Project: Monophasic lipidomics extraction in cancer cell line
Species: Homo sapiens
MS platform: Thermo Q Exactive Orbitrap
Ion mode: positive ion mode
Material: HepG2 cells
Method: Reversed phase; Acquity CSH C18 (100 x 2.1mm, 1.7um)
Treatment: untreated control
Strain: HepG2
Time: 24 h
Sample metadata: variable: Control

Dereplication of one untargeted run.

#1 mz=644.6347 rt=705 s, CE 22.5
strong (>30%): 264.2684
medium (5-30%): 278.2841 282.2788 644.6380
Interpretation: Ion formula C43H82NO2+; adduct and structure open. Class: Sphingolipids. Estimated probability 0.99.

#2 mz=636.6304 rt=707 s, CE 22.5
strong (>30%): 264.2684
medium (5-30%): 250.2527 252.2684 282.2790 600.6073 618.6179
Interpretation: Fragments are those of a ceramide. Mass fits Cer 18:1;O2/23:0, C41H81NO3, as [M+H]+. Double-bond positions are not determined.

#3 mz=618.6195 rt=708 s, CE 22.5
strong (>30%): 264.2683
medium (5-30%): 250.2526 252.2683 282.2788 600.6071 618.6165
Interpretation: Ion formula C41H80NO2+; adduct and structure open. Class: Sphingolipids. Estimated probability 1.00. May be an in-source fragment of 2.

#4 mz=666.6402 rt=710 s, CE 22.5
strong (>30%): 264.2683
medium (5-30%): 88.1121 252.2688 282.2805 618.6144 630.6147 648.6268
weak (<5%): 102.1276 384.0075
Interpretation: [M+H]+ of C42H83NO4. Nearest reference: Cer 42:1;O3; the fit is partial. Only the total of carbons and double bonds is known. Compound class: ceramide.

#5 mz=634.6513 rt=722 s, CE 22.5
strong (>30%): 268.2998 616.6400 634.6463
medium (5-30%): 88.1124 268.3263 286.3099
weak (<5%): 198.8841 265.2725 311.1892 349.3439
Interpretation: Ion C42H84NO2+, likely [M+H]+ of C42H83NO2; structure open. Estimated probability 0.95.
Chance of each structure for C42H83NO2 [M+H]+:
N-[(2S,3R)-3-hydroxyoctadecan-2-yl]tetracos-15-enamide, CCCCCCCCC=CCCCCCCCCCCCCCC(=O)NC(C)C(O)CCCCCCCCCCCCCCC, p=0.30
CCCCCCCCC=CCCCCCCCCCCCCCC(=O)NCCCCCCCCCCCCCCCCCCO (in silico), p=0.03
something else, p=0.67

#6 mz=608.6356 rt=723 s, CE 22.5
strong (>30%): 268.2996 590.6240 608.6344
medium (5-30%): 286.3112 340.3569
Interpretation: Ion C40H82NO2+, likely [M+H]+ of C40H81NO2; structure open. Class: Fatty Acyls. Estimated probability 0.99.
Chance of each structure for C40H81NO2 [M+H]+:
N-[(2S,3R)-3-hydroxyoctadecan-2-yl]docosanamide, CCCCCCCCCCCCCCCCCCCCCC(=O)NC(C)C(O)CCCCCCCCCCCCCCC, p=0.30
CCCCCCCCCCCCCCCCCCCCCC(=O)NC(CO)CCCCCCCCCCCCCCCC (in silico), p=0.05
something else, p=0.65

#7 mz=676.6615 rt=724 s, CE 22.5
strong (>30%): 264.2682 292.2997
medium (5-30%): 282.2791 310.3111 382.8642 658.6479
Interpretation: Level 3: Cer 44:2;O2 | C44H85NO3 | [M+H]+.

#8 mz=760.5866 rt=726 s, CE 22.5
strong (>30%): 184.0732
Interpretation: Ion C42H83NO8P+, likely [M+H]+ of C42H82NO8P; structure open. Class: Glycerophospholipids. Estimated probability 0.92.

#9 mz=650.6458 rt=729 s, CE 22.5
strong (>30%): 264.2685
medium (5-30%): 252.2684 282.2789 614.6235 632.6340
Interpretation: Lipid: Cer 18:1;O2/24:0 (C42H83NO3, [M+H]+).

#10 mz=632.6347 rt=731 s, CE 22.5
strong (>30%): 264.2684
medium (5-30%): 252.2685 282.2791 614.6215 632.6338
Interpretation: Ion formula C42H82NO2+; adduct and structure open. Class: Sphingolipids. Estimated probability 1.00.

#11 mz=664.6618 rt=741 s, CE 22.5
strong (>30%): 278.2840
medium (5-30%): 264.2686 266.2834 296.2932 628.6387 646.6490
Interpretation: Ion C43H86NO3+, likely [M+H]+ of C43H85NO3; structure open. Class: Sphingolipids. Estimated probability 0.96.

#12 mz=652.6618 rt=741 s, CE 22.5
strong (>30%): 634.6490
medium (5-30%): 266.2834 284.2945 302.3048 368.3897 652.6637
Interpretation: Lipid Cer 42:0;O2 (C42H85NO3, [M+H]+), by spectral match. Only the total of carbons and double bonds is known. Class: ceramide.

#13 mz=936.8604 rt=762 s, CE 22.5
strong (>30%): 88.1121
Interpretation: Unknown.

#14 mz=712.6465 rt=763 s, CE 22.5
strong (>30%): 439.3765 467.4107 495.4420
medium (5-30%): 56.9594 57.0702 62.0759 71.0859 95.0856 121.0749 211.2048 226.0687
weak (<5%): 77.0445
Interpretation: Level 3: TG 40:0 | C43H82O6 | [M+NH4]+. Sum composition; the individual chains are not resolved.

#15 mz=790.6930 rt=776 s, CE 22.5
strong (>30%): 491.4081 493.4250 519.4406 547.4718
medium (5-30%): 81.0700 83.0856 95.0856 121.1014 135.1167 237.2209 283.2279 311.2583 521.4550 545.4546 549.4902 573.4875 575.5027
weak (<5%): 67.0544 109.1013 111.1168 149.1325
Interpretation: triacylglycerol; TG 46:3; C49H88O6; [M+NH4]+.

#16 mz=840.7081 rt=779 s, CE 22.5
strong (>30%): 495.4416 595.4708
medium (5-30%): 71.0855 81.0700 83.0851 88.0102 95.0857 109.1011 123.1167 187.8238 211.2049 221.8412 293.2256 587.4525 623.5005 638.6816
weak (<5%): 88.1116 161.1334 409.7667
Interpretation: Lipid: TG 50:6 (C53H90O6, [M+NH4]+).

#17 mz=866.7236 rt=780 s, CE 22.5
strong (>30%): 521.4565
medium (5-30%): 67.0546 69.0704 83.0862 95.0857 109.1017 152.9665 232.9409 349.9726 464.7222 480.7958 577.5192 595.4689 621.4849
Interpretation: [M+NH4]+ of TG 52:7, C55H92O6 (rule-based lipid annotation).

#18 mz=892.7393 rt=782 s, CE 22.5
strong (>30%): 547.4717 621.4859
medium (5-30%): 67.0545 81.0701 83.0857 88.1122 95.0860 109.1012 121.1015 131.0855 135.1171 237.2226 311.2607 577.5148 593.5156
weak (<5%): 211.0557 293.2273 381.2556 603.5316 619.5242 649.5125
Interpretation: [M+NH4]+ of TG 54:8, C57H94O6 (rule-based lipid annotation). Only the total of carbons and double bonds is known.

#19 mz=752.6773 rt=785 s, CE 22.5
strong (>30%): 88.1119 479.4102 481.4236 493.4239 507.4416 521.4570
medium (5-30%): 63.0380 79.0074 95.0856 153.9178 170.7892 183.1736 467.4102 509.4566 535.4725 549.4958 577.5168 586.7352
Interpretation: Ion formula C46H90NO6+; adduct and structure open. Class: Glycerolipids. Estimated probability 1.00.

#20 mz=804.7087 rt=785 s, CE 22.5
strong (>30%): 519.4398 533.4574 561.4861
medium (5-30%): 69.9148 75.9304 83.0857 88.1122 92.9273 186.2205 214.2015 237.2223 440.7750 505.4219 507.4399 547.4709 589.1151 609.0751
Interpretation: triacylglycerol; TG 47:3; C50H90O6; [M+NH4]+. Only the total of carbons and double bonds is known.

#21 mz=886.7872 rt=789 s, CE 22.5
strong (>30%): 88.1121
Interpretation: Ion formula C56H104NO6+; adduct and structure open. Estimated probability 0.90.

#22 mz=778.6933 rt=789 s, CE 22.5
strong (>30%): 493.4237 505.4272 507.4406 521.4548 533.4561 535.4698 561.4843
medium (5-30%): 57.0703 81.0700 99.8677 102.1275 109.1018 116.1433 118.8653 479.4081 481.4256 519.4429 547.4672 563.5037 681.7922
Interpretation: Ion formula C48H92NO6+; adduct and structure open. Class: Glycerolipids. Estimated probability 0.98.
